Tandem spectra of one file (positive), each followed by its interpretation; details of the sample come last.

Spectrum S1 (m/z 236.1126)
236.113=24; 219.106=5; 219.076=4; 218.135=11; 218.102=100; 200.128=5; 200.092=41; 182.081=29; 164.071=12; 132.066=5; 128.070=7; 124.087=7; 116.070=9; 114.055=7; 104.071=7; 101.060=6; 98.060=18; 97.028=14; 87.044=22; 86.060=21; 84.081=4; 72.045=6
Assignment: C9H18NO6+; most likely C9H17NO6 as [M+H]+. No structure assigned. Class: Carboxylic acids and derivatives. Estimated probability 0.95. It comes off at 20 s.
Annotated peaks: m/z 72.045 C3H6NO+ | m/z 84.081 C5H10N+ | m/z 86.060 C4H8NO+ | m/z 87.044 C4H7O2+ | m/z 97.028 C5H5O2+ | m/z 98.060 C5H8NO+ | m/z 101.060 C5H9O2+ | m/z 104.071 C4H10NO2+ | m/z 114.055 C5H8NO2+ | m/z 116.070 C5H10NO2+ | m/z 128.070 C6H10NO2+ | m/z 132.066 C5H10NO3+ | m/z 164.071 C9H10NO2+ | m/z 182.081 C9H12NO3+ | m/z 200.092 C9H14NO4+ | m/z 218.102 C9H16NO5+ | m/z 236.113 C9H18NO6+ (precursor)

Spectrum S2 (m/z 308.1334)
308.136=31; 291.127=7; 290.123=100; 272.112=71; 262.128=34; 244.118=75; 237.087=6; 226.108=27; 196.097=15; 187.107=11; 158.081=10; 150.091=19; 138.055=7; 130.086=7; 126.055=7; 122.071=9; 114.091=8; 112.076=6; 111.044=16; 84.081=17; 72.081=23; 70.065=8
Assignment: C12H22NO8+; most likely C12H21NO8 as [M+H]+. No structure assigned. Class: Carboxylic acids and derivatives. Estimated probability 0.96. It comes off at 22 s.
Annotated peaks: m/z 70.065 C4H8N+ | m/z 72.081 C4H10N+ | m/z 84.081 C5H10N+ | m/z 111.044 C6H7O2+ | m/z 112.076 C6H10NO+ | m/z 114.091 C6H12NO+ | m/z 126.055 C6H8NO2+ | m/z 130.086 C6H12NO2+ | m/z 138.055 C7H8NO2+ | m/z 150.091 C9H12NO+ | m/z 158.081 C7H12NO3+ | m/z 196.097 C10H14NO3+ | m/z 226.108 C11H16NO4+ | m/z 244.118 C11H18NO5+ | m/z 262.128 C11H20NO6+ | m/z 272.112 C12H18NO6+ | m/z 290.123 C12H20NO7+ | m/z 308.136 C12H22NO8+ (precursor)

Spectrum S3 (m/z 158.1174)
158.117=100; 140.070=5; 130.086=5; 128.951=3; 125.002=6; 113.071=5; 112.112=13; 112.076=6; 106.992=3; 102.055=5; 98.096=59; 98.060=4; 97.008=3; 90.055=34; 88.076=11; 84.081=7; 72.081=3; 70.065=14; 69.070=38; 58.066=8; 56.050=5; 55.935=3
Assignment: Composition C8H16NO2+; not identified further. Estimated probability 1.00. It comes off at 27 s.
Annotated peaks: m/z 56.050 C3H6N+ | m/z 58.066 C3H8N+ | m/z 69.070 C5H9+ | m/z 70.065 C4H8N+ | m/z 72.081 C4H10N+ | m/z 84.081 C5H10N+ | m/z 88.076 C4H10NO+ | m/z 90.055 C3H8NO2+ | m/z 98.060 C5H8NO+ | m/z 98.096 C6H12N+ | m/z 102.055 C4H8NO2+ | m/z 112.076 C6H10NO+ | m/z 112.112 C7H14N+ | m/z 130.086 C6H12NO2+ | m/z 158.117 C8H16NO2+ (precursor)

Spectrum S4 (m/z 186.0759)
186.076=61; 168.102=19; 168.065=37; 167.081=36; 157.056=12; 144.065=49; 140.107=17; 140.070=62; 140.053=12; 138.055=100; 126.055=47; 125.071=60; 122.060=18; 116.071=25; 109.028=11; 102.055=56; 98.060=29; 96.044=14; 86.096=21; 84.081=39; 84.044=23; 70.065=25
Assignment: Composition C8H12NO4+; not identified further. Estimated probability 1.00. It comes off at 27 s.
Annotated peaks: m/z 70.065 C4H8N+ | m/z 84.044 C4H6NO+ | m/z 84.081 C5H10N+ | m/z 86.096 C5H12N+ | m/z 96.044 C5H6NO+ | m/z 98.060 C5H8NO+ | m/z 102.055 C4H8NO2+ | m/z 109.028 C6H5O2+ | m/z 116.071 C5H10NO2+ | m/z 122.060 C7H8NO+ | m/z 126.055 C6H8NO2+ | m/z 138.055 C7H8NO2+ | m/z 140.070 C7H10NO2+ | m/z 144.065 C6H10NO3+ | m/z 168.065 C8H10NO3+ | m/z 186.076 C8H12NO4+ (precursor)

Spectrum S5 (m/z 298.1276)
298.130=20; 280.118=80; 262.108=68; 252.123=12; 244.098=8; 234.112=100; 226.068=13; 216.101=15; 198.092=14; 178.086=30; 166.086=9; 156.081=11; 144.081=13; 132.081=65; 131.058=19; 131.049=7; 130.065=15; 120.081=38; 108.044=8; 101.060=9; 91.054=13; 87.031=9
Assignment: C14H20NO6+; most likely C14H19NO6 as [M+H]+. No structure assigned. Class: Carboxylic acids and derivatives. Estimated probability 0.96. It comes off at 30 s.
Annotated peaks: m/z 91.054 C7H7+ | m/z 101.060 C5H9O2+ | m/z 108.044 C6H6NO+ | m/z 120.081 C8H10N+ | m/z 130.065 C9H8N+ | m/z 131.049 C9H7O+ | m/z 132.081 C9H10N+ | m/z 144.081 C10H10N+ | m/z 156.081 C11H10N+ | m/z 166.086 C9H12NO2+ | m/z 178.086 C10H12NO2+ | m/z 198.092 C13H12NO+ | m/z 216.101 C13H14NO2+ | m/z 234.112 C13H16NO3+ | m/z 252.123 C13H18NO4+ | m/z 262.108 C14H16NO4+ | m/z 280.118 C14H18NO5+ | m/z 298.130 C14H20NO6+ (precursor)
Possible structures for C14H19NO6 [M+H]+ (probability): 24% O=C(O)C(Cc1ccccc1)NCC1(O)OCC(O)C1O | 19% O=C(O)C(Cc1ccccc1)NCC(=O)C(O)C(O)CO | 57% not listed

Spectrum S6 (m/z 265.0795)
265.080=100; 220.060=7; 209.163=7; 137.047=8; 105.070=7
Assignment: Composition C10H14N2NaO5+; not identified further. This ion alone may not settle the call. Estimated probability 0.91. It comes off at 41 s.
Annotated peaks: m/z 105.070 C8H9+ | m/z 137.047 C7H7NO2+• | m/z 265.080 C10H14N2NaO5+ (precursor)

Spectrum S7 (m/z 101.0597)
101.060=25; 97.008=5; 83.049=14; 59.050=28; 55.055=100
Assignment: Composition C5H9O2+; not identified further. Class: Lactones. Estimated probability 1.00. It comes off at 42 s.
Annotated peaks: m/z 55.055 C4H7+ | m/z 59.050 C3H7O+ | m/z 83.049 C5H7O+ | m/z 101.060 C5H9O2+ (precursor)

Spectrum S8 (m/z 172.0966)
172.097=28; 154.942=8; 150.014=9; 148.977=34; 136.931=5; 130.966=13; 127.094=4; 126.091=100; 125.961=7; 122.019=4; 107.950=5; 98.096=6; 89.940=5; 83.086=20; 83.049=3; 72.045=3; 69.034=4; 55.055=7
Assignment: C8H14NO3+; most likely C8H13NO3 as [M+H]+. No structure assigned. Estimated probability 0.97. It comes off at 112 s.
Annotated peaks: m/z 55.055 C4H7+ | m/z 83.086 C6H11+ | m/z 98.096 C6H12N+ | m/z 126.091 C7H12NO+ | m/z 172.097 C8H14NO3+ (precursor)

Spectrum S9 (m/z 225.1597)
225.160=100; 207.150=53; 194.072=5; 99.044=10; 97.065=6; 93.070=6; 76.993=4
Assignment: C12H21N2O2+; most likely C12H20N2O2 as [M+H]+. No structure assigned. Estimated probability 0.93. It comes off at 146 s.
Annotated peaks: m/z 93.070 C7H9+ | m/z 97.065 C6H9O+ | m/z 99.044 C5H7O2+ | m/z 207.150 C12H19N2O+ | m/z 225.160 C12H21N2O2+ (precursor)
Possible structures for C12H20N2O2 [M+H]+ (probability): 34% 8-(1-methylimidazol-2-yl)octanoic acid, Cn1ccnc1CCCCCCCC(=O)O | 4% 9-(1H-imidazol-2-yl)nonanoic acid, O=C(O)CCCCCCCCc1ncc[nH]1 | 62% not listed

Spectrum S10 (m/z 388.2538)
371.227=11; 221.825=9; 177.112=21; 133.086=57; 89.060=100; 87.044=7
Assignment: [M+NH4]+ of C16H34O9: Octaethylene glycol, OCCOCCOCCOCCOCCOCCOCCOCCO. Class: Organooxygen compounds. Estimated probability 0.91. It comes off at 147 s.
Annotated peaks: m/z 87.044 C4H7O2+ | m/z 89.060 C4H9O2+ (*CCOCCO) | m/z 133.086 C6H13O3+ (*CCOCCOCCO) | m/z 177.112 C8H17O4+ (*CCOCCOCCOCCO) | m/z 371.227 C16H35O9+
Possible structures for C16H34O9 [M+NH4]+ (probability): 91% Octaethylene glycol, OCCOCCOCCOCCOCCOCCOCCOCCO | 9% not listed

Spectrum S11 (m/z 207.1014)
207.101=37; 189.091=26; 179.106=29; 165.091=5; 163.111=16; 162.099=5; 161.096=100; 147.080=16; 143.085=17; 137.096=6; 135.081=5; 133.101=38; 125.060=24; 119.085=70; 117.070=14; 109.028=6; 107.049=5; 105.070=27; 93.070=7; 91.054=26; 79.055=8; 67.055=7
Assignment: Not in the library, but it fragments like Terrecyclic Acid (C=C1C(=O)CC2C3CCC(C(=O)O)C12CC3(C)C) offset by -42.0470 = -C3H6. So [M+H]+ of C12H14O3. The formula is firmer than the structure. It comes off at 161 s.
Annotated peaks: m/z 79.055 C6H7+ | m/z 91.054 C7H7+ | m/z 93.070 C7H9+ | m/z 105.070 C8H9+ | m/z 109.028 C6H5O2+ | m/z 117.070 C9H9+ | m/z 119.085 C9H11+ | m/z 133.101 C10H13+ | m/z 135.081 C9H11O+ | m/z 143.085 C11H11+ | m/z 147.080 C10H11O+ | m/z 161.096 C11H13O+ | m/z 165.091 C10H13O2+ | m/z 179.106 C11H15O2+ | m/z 189.091 C12H13O2+ | m/z 207.101 C12H15O3+ (precursor)

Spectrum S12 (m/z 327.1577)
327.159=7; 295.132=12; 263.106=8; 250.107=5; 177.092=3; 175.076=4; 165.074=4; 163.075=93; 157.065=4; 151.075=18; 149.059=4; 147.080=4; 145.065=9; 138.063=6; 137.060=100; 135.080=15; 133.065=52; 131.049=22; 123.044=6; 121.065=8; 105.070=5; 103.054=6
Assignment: Composition C20H23O4+; not identified further. Estimated probability 1.00. It comes off at 168 s.
Annotated peaks: m/z 103.054 C8H7+ | m/z 105.070 C8H9+ | m/z 121.065 C8H9O+ | m/z 123.044 C7H7O2+ | m/z 131.049 C9H7O+ | m/z 133.065 C9H9O+ | m/z 135.080 C9H11O+ | m/z 137.060 C8H9O2+ | m/z 145.065 C10H9O+ | m/z 151.075 C9H11O2+ | m/z 157.065 C11H9O+ | m/z 163.075 C10H11O2+ | m/z 175.076 C11H11O2+ | m/z 263.106 C18H15O2+ | m/z 327.159 C20H23O4+ (precursor)
Possible structures (probability): 30% Secoisolariciresinol, COc1cc(CC(CO)C(CO)Cc2ccc(O)c(OC)c2)ccc1O as [M+H-2H2O]+ | 3% COc1ccc2c(c1)CC(C1COc3ccc(OC)cc3C1)CO2 as [M+H]+ | 67% not listed

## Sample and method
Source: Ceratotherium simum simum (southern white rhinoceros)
MS platform: Q Exactive
Extract: methanol-water (1:1)
Sex: female
Health: healthy
Latitude and longitude as deposited: 32.88 N, 117.23 W
Material: feces
Setting: zoo
Method: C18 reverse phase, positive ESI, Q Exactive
Dataset: SD Zoo - Rhino fecal samples 2019
Accession: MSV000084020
